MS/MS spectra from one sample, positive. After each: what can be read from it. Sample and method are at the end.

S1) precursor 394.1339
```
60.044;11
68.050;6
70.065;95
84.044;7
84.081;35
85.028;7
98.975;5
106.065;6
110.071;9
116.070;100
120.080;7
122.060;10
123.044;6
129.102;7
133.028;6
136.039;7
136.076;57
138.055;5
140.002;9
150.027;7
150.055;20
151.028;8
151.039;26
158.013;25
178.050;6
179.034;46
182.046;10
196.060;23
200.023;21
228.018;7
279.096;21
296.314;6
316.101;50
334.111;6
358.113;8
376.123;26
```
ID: Ion C15H24NO11+, likely [M+H]+ of C15H23NO11; structure open. It comes off at 97 s.
Chance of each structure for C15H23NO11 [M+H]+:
  CC(=O)NC1C(O)CC(O)(C(=O)O)OC1C(OC(C)=O)C(O)COC(C)=O 16%
  CC(=O)NC(C(O)CC(=O)C(=O)O)C(O)C(OC(C)=O)C(O)COC(C)=O 6%
  CC(=O)NC1C(O)CC(O)(C(=O)O)OC1C(O)C(COC(C)=O)OC(C)=O 5%
  CC(=O)NC1C(O)CC(OC(C)=O)(C(=O)OC(C)=O)OC1C(O)C(O)CO 3%
  none of these 70%
Peak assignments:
  60.044 C2H6NO+
  68.050 C4H6N+
  70.065 C4H8N+
  84.044 C4H6NO+
  84.081 C5H10N+
  85.028 C4H5O2+
  106.065 C7H8N+
  116.070 C5H10NO2+
  120.080 C8H10N+
  122.060 C7H8NO+
  123.044 C7H7O2+
  133.028 C8H5O2+
  136.039 C7H6NO2+
  136.076 C8H10NO+
  138.055 C7H8NO2+
  150.055 C8H8NO2+
  151.039 C8H7O3+
  178.050 C9H8NO3+
  179.034 C9H7O4+
  196.060 C9H10NO4+
  316.101 C13H18NO8+ (C2H6O3 lost)
  358.113 C15H20NO9+ (2 H2O lost)
  376.123 C15H22NO10+ (H2O lost)

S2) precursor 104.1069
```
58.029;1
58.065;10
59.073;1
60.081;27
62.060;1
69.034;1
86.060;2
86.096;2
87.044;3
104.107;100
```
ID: Composition C5H14NO+; not identified further. It comes off at 92 s.
Peak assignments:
  58.065 C3H8N+ (C2H6O lost)
  60.081 C3H10N+ (C2H4O lost)
  86.096 C5H12N+ (H2O lost)
  104.107 C5H14NO+ (precursor)

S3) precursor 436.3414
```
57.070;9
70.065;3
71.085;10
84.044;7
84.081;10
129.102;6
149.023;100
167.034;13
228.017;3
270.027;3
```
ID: Ion C26H46NO4+, likely [M+NH4]+ of C26H42O4; structure open. It comes off at 76 s.
Peak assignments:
  57.070 C4H9+
  71.085 C5H11+
  149.023 C8H5O3+
  167.034 C8H7O4+

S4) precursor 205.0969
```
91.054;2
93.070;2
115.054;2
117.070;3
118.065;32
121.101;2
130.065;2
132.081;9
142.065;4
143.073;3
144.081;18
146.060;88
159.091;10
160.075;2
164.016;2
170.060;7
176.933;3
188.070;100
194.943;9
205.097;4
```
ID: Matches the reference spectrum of Tryptophan. Formula C11H12N2O2, ion [M+H]+, structure NC(Cc1c[nH]c2ccccc12)C(=O)O. Alternative with the same formula: O=C(O)CNCc1c[nH]c2ccccc12. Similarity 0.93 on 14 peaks. It comes off at 100 s.
Peak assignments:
  91.054 C7H7+
  115.054 C9H7+ (C2H6N2O2 lost)
  117.070 C9H9+ (C2H4N2O2 lost)
  118.065 C8H8N+ (C3H5NO2 lost)
  130.065 C9H8N+ (C2H5NO2 lost)
  132.081 C9H10N+ (C2H3NO2 lost)
  142.065 C10H8N+ (CH5NO2 lost)
  144.081 C10H10N+ (CH3NO2 lost)
  146.060 C9H8NO+ (C2H5NO lost)
  159.091 C10H11N2+ (CH2O2 lost)
  160.075 C10H10NO+ (CH3NO lost)
  170.060 C11H8NO+ (H2O + NH3 lost)
  188.070 C11H10NO2+ (NH3 lost)
  205.097 C11H13N2O2+ (precursor)

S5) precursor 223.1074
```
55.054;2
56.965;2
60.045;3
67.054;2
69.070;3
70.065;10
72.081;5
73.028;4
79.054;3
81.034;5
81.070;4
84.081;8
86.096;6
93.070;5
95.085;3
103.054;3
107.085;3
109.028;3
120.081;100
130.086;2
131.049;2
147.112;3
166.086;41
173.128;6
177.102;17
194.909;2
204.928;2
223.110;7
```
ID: C11H14N2O3, [M+H]+: Glycyl-L-phenylalanine or an isomer (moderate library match). NCC(=O)NC(Cc1ccccc1)C(=O)O. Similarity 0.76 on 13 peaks. It comes off at 76 s.
Peak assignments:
  55.054 C4H7+
  70.065 C4H8N+
  72.081 C4H10N+
  79.054 C6H7+
  84.081 C5H10N+
  86.096 C5H12N+
  93.070 C7H9+
  103.054 C8H7+
  120.081 C8H10N+
  131.049 C9H7O+ (C2H8N2O2 lost)
  166.086 C9H12NO2+ (C2H3NO lost)
  177.102 C10H13N2O+ (CH2O2 lost)
  223.110 C11H15N2O3+ (precursor)

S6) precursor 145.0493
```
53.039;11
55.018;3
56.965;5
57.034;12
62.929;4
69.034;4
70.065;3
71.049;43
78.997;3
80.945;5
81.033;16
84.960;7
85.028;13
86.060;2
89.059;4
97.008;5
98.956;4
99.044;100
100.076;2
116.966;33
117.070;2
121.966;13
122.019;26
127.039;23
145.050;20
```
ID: Composition C6H9O4+; not identified further. It comes off at 86 s.
Peak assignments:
  53.039 C4H5+ (C2H4O4 lost)
  57.034 C3H5O+ (C3H4O3 lost)
  69.034 C4H5O+ (C2H4O3 lost)
  71.049 C4H7O+ (C2H2O3 lost)
  81.033 C5H5O+ (CH2O2 + H2O lost)
  85.028 C4H5O2+ (C2H4O2 lost)
  89.059 C4H9O2+ (C2O2 lost)
  99.044 C5H7O2+ (CH2O2 lost)
  127.039 C6H7O3+ (H2O lost)
  145.050 C6H9O4+ (precursor)

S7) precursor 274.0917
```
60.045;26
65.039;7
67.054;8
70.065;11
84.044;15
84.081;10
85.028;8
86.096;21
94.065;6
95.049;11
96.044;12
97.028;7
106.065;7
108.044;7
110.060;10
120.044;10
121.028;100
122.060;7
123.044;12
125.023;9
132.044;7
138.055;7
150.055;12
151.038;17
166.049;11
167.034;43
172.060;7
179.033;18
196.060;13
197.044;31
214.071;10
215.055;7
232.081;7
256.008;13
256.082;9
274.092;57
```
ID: Composition C11H16NO7+; not identified further. Class: Organooxygen compounds. It comes off at 76 s.
Peak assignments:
  60.045 C2H6NO+
  65.039 C5H5+
  67.054 C5H7+
  70.065 C4H8N+
  84.044 C4H6NO+
  84.081 C5H10N+
  85.028 C4H5O2+
  86.096 C5H12N+
  94.065 C6H8N+
  95.049 C6H7O+
  96.044 C5H6NO+
  97.028 C5H5O2+
  106.065 C7H8N+
  108.044 C6H6NO+
  110.060 C6H8NO+
  120.044 C7H6NO+
  121.028 C7H5O2+
  122.060 C7H8NO+
  123.044 C7H7O2+
  125.023 C6H5O3+
  132.044 C8H6NO+
  138.055 C7H8NO2+
  150.055 C8H8NO2+
  151.038 C8H7O3+
  166.049 C8H8NO3+
  167.034 C8H7O4+
  172.060 C7H10NO4+
  179.033 C9H7O4+ (C2H9NO3 lost)
  196.060 C9H10NO4+ (C2H6O3 lost)
  197.044 C9H9O5+ (C2H7NO2 lost)
  214.071 C9H12NO5+ (C2H4O2 lost)
  215.055 C9H11O6+ (C2H5NO lost)
  232.081 C9H14NO6+ (C2H2O lost)
  256.082 C11H14NO6+ (H2O lost)
  274.092 C11H16NO7+ (precursor)

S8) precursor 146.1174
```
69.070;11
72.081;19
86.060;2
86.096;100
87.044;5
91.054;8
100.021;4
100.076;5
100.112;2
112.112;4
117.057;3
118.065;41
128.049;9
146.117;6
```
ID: Composition C7H16NO2+; not identified further. It comes off at 89 s.
Peak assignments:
  69.070 C5H9+ (C2H7NO2 lost)
  72.081 C4H10N+ (C3H6O2 lost)
  86.096 C5H12N+ (C2H4O2 lost)
  87.044 C4H7O2+ (C3H9N lost)
  100.076 C5H10NO+ (C2H6O lost)
  146.117 C7H16NO2+ (precursor)

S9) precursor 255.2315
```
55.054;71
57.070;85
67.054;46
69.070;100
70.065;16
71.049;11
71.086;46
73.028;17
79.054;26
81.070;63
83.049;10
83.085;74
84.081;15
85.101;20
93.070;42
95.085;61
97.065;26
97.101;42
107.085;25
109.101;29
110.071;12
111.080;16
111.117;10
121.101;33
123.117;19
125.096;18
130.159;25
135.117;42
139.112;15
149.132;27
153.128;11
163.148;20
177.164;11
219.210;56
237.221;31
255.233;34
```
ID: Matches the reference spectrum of 16-hydroxypalmitic acid. Formula C16H32O3, ion [M+H-H2O]+, structure O=C(O)CCCCCCCCCCCCCCCO. Lipid shorthand: FA 16:0;O. The spectrum does not place double bonds or branches. It comes off at 104 s.
Peak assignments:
  55.054 C4H7+
  57.070 C4H9+
  67.054 C5H7+
  69.070 C5H9+
  71.049 C4H7O+
  71.086 C5H11+
  79.054 C6H7+
  81.070 C6H9+
  83.049 C5H7O+
  83.085 C6H11+
  85.101 C6H13+
  93.070 C7H9+
  95.085 C7H11+
  97.065 C6H9O+
  97.101 C7H13+
  107.085 C8H11+
  109.101 C8H13+
  111.080 C7H11O+
  111.117 C8H15+
  121.101 C9H13+
  123.117 C9H15+
  125.096 C8H13O+
  135.117 C10H15+
  139.112 C9H15O+
  153.128 C10H17O+
  177.164 C13H21+ (C3H10O2 lost)
  219.210 C16H27+ (2 H2O lost)
  237.221 C16H29O+ (H2O lost)
  255.233 C16H31O2+ (precursor)

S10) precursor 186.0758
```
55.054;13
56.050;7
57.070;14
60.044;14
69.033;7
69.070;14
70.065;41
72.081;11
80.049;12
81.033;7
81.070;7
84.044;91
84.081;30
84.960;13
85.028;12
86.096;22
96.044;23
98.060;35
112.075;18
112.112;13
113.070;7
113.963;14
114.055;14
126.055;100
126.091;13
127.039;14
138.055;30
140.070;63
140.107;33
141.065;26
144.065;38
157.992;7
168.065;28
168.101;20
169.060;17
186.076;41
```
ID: Composition C8H12NO4+; not identified further. It comes off at 106 s.
Chance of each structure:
  CC(=O)NC1C2OCC(O2)C(O)C1O as [M+H-H2O]+ 8%
  N-Acetyl-D-Mannosamine, CC(=O)NC(C=O)C(O)C(O)C(O)CO as [M+H-2H2O]+ 3%
  none of these 89%
Peak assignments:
  55.054 C4H7+
  56.050 C3H6N+
  57.070 C4H9+
  60.044 C2H6NO+
  69.033 C4H5O+
  69.070 C5H9+
  70.065 C4H8N+
  72.081 C4H10N+
  80.049 C5H6N+
  81.033 C5H5O+
  81.070 C6H9+
  84.044 C4H6NO+
  84.081 C5H10N+
  85.028 C4H5O2+
  86.096 C5H12N+ (C3O4 lost)
  96.044 C5H6NO+ (C3H6O3 lost)
  98.060 C5H8NO+ (C3H4O3 lost)
  112.075 C6H10NO+ (C2H2O3 lost)
  114.055 C5H8NO2+ (C3H4O2 lost)
  126.055 C6H8NO2+ (C2H4O2 lost)
  127.039 C6H7O3+ (C2H5NO lost)
  138.055 C7H8NO2+ (CH4O2 lost)
  140.070 C7H10NO2+ (CH2O2 lost)
  144.065 C6H10NO3+ (C2H2O lost)
  168.065 C8H10NO3+ (H2O lost)
  186.076 C8H12NO4+ (precursor)

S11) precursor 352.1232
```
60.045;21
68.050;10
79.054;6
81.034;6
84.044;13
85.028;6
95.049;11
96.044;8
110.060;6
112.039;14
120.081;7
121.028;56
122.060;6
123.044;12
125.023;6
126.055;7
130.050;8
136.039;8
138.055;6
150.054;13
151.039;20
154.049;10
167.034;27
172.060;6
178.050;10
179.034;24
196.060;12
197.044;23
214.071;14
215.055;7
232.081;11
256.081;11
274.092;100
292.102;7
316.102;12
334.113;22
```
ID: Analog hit: Aceneuramic acid | CC(=O)NC(C(O)CC(=O)C(=O)O)C(O)C(O)C(O)CO | [M+H]+ | delta +42.0106 | +C2H2O. So [M+H]+ of C13H21NO10. Most simply an acetyl group added, position undetermined. It comes off at 108 s.
Peak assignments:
  60.045 C2H6NO+
  68.050 C4H6N+
  81.034 C5H5O+
  84.044 C4H6NO+
  85.028 C4H5O2+
  95.049 C6H7O+
  96.044 C5H6NO+
  110.060 C6H8NO+
  112.039 C5H6NO2+
  121.028 C7H5O2+
  122.060 C7H8NO+
  123.044 C7H7O2+
  125.023 C6H5O3+
  126.055 C6H8NO2+
  130.050 C5H8NO3+
  136.039 C7H6NO2+
  138.055 C7H8NO2+
  150.054 C8H8NO2+
  151.039 C8H7O3+
  154.049 C7H8NO3+
  167.034 C8H7O4+
  172.060 C7H10NO4+
  178.050 C9H8NO3+
  179.034 C9H7O4+
  214.071 C9H12NO5+
  215.055 C9H11O6+
  232.081 C9H14NO6+
  256.081 C11H14NO6+ (C2H8O4 lost)
  274.092 C11H16NO7+ (C2H6O3 lost)
  292.102 C11H18NO8+ (C2H4O2 lost)
  316.102 C13H18NO8+ (2 H2O lost)
  334.113 C13H20NO9+ (H2O lost)

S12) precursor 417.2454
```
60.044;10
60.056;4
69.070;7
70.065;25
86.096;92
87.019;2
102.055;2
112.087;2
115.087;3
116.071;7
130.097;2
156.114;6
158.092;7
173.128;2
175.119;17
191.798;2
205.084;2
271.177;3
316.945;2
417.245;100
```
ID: Ion C17H33N6O6+, likely [M+H]+ of C17H32N6O6; structure open. Class: Polypeptides. It comes off at 105 s.
Peak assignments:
  60.044 C2H6NO+
  69.070 C5H9+
  70.065 C4H8N+
  86.096 C5H12N+
  116.071 C5H10NO2+
  156.114 C7H14N3O+
  158.092 C6H12N3O2+
  175.119 C6H15N4O2+
  417.245 C17H33N6O6+ (precursor)

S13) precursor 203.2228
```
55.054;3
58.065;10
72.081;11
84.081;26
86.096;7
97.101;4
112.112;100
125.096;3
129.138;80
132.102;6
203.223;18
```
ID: Spermine, C10H26N4, [M+H]+, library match (level 2). SMILES NCCCNCCCCNCCCN. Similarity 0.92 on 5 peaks. It comes off at 100 s.
Peak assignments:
  58.065 C3H8N+
  72.081 C4H10N+
  84.081 C5H10N+
  129.138 C7H17N2+ (C3H10N2 lost)
  203.223 C10H27N4+ (precursor)

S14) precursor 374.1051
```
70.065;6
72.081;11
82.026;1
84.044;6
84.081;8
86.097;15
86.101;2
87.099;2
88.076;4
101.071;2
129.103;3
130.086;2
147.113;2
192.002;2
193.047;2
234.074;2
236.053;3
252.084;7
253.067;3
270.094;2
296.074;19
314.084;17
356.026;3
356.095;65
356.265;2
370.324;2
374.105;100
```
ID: Ion C13H21NNaO10+, likely [M+Na]+ of C13H21NO10; structure open. It comes off at 103 s.
Chance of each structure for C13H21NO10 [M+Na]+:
  N-Acetyl-9-O-acetylneuraminic acid, CC(=O)NC1C(O)CC(O)(C(=O)O)OC1C(O)C(O)COC(C)=O 16%
  CC(=O)NC1C(OC(C)=O)CC(O)(C(=O)O)OC1C(O)C(O)CO 14%
  7-O-Acetyl-N-acetylneuraminic acid, CC(=O)NC1C(O)CC(O)(C(=O)O)OC1C(OC(C)=O)C(O)CO 7%
  CC(=O)NC1C(O)CC(O)(C(=O)O)OC1C(O)C(CO)OC(C)=O 4%
  none of these 59%
Peak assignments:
  70.065 C4H8N+
  72.081 C4H10N+
  84.044 C4H6NO+
  84.081 C5H10N+
  86.097 C5H12N+
  88.076 C4H10NO+
  236.053 C9H11NNaO5+
  252.084 C10H15NNaO5+
  253.067 C10H14NaO6+
  296.074 C11H15NNaO7+ (C2H6O3 lost)
  314.084 C11H17NNaO8+ (C2H4O2 lost)
  356.095 C13H19NNaO9+ (H2O lost)
  374.105 C13H21NNaO10+ (precursor)

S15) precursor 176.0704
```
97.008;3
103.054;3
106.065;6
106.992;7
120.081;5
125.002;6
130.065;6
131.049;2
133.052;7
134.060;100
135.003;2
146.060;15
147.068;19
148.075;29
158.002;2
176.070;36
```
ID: Composition C10H10NO2+; not identified further. It comes off at 91 s.
Peak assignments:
  106.065 C7H8N+ (C3H2O2 lost)
  120.081 C8H10N+ (C2O2 lost)
  130.065 C9H8N+ (CH2O2 lost)
  134.060 C8H8NO+ (C2H2O lost)
  146.060 C9H8NO+ (CH2O lost)
  147.068 C9H9NO+•
  148.075 C9H10NO+ (CO lost)
  176.070 C10H10NO2+ (precursor)

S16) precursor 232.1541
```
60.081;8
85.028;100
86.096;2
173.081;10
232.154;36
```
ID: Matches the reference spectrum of CAR 4:0: C11H22NO4, ion [M]+. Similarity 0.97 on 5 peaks. It comes off at 94 s.
Peak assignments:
  60.081 C3H10N+
  85.028 C4H5O2+
  173.081 C8H13O4+ (C3H9N lost)
  232.154 C11H22NO4+ (precursor)

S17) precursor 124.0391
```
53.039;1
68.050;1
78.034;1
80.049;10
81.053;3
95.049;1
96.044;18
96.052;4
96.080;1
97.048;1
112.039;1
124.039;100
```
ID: [M+H]+ of C6H5NO2. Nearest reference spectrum nicotinic acid, O=C(O)c1cccnc1; the fit is partial, so an isomer is as likely. The spectrum does not separate it from Isonicotinic acid (O=C(O)c1ccncc1). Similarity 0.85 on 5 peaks. It comes off at 94 s.
Peak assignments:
  53.039 C4H5+ (C2HNO2 lost)
  68.050 C4H6N+ (C2O2 lost)
  78.034 C5H4N+ (CH2O2 lost)
  80.049 C5H6N+ (CO2 lost)
  96.044 C5H6NO+ (CO lost)
  124.039 C6H6NO2+ (precursor)

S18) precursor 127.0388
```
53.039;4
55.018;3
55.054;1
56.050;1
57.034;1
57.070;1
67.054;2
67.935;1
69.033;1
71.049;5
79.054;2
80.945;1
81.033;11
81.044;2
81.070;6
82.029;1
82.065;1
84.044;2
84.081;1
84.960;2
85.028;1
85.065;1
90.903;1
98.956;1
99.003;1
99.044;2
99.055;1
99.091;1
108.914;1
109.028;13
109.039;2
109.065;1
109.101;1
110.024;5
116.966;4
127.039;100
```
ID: Composition C6H7O3+; not identified further. It comes off at 77 s.
Peak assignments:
  53.039 C4H5+ (C2H2O3 lost)
  55.018 C3H3O+ (C3H4O2 lost)
  55.054 C4H7+ (C2O3 lost)
  57.034 C3H5O+ (C3H2O2 lost)
  69.033 C4H5O+ (C2H2O2 lost)
  71.049 C4H7O+ (C2O2 lost)
  81.033 C5H5O+ (CH2O2 lost)
  85.028 C4H5O2+ (C2H2O lost)
  99.044 C5H7O2+ (CO lost)
  109.028 C6H5O2+ (H2O lost)
  127.039 C6H7O3+ (precursor)

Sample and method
Species: Mus musculus
Instrument: Q Exactive
Preparation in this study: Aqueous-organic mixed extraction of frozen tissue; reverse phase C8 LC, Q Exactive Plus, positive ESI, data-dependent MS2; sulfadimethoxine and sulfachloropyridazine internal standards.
This injection: method: reverse phase C8, positive ESI, Q Exactive Plus, ddMS2; time: 89 days post infection; setting: 5 cm from anus; treatment: uninfected control; health: healthy; material: large intestine tissue
Data set: Mice GIMap Large-Intestine Positive
